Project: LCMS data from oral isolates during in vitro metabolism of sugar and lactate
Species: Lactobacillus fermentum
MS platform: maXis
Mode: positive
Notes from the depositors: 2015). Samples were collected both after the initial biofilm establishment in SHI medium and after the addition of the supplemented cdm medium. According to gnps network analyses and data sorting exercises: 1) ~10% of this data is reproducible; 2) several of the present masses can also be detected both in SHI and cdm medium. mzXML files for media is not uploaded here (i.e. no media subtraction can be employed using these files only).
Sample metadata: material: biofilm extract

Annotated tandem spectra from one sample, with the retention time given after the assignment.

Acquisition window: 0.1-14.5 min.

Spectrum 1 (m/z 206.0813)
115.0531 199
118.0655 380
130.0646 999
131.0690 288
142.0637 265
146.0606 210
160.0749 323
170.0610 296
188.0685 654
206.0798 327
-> C11H11NO3, [M+H]+: Indolelactic acid or an isomer (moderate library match). O=C(O)C(O)Cc1c[nH]c2ccccc12. Belongs to Organoheterocyclic compounds > Indoles and derivatives. Retention time: 3.7 min.

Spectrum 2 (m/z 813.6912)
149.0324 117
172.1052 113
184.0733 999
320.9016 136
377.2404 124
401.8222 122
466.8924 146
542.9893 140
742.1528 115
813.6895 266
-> [M+H]+ of SM 42:2;O2, C47H93N2O6P (rule-based lipid annotation). Sum composition; the individual chains are not resolved. Retention time: 10.4 min.

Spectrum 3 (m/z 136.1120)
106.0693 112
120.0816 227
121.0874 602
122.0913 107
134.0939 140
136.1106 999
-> Ion formula C9H14N+; adduct and structure open. Likely class: Pyridines and derivatives. Retention time: 10.2 min.

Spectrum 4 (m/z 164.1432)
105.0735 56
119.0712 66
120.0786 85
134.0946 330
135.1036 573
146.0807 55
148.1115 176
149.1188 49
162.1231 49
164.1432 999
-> Main product ions: 148.1115 C10H14N+, 134.0946 C9H12N+. Likely formula C11H17N ([M+H]+, ion C11H18N+). Retention time: 12.5 min.

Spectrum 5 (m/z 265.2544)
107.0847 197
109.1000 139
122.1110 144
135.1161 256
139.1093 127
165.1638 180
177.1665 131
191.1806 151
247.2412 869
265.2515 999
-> Ion formula C18H33O+; adduct and structure open. Retention time: 11.9 min.

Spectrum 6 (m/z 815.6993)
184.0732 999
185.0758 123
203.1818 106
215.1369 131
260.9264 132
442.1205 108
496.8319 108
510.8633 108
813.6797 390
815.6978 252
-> SM 42:1;O2, C47H95N2O6P, [M+H]+; sphingomyelin by its class-specific fragments. Sum composition; the individual chains are not resolved. Retention time: 11.1 min.

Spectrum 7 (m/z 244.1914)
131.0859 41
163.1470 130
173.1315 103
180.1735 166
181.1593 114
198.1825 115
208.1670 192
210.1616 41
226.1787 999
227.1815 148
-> Fragments: 226.1787 C13H24NO2+, 208.1670 C13H22NO+, 198.1825 C12H24NO+, 181.1593 C12H21O+, 180.1735 C12H22N+, 163.1470 C12H19+. Likely formula C13H25NO3 ([M+H]+, ion C13H26NO3+). Likely class: Fatty Acyls. Retention time: 6.1 min.
Structure candidates for C13H25NO3 [M+H]+, most likely first: 13-amino-13-oxotridecanoic acid, NC(=O)CCCCCCCCCCCC(=O)O (in silico), p=0.21; not listed, p=0.79

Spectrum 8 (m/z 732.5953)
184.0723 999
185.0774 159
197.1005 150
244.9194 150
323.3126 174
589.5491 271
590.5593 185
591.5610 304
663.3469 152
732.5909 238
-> Lipid: PC O-33:1 (C41H82NO7P, [M+H]+). Retention time: 12.1 min.
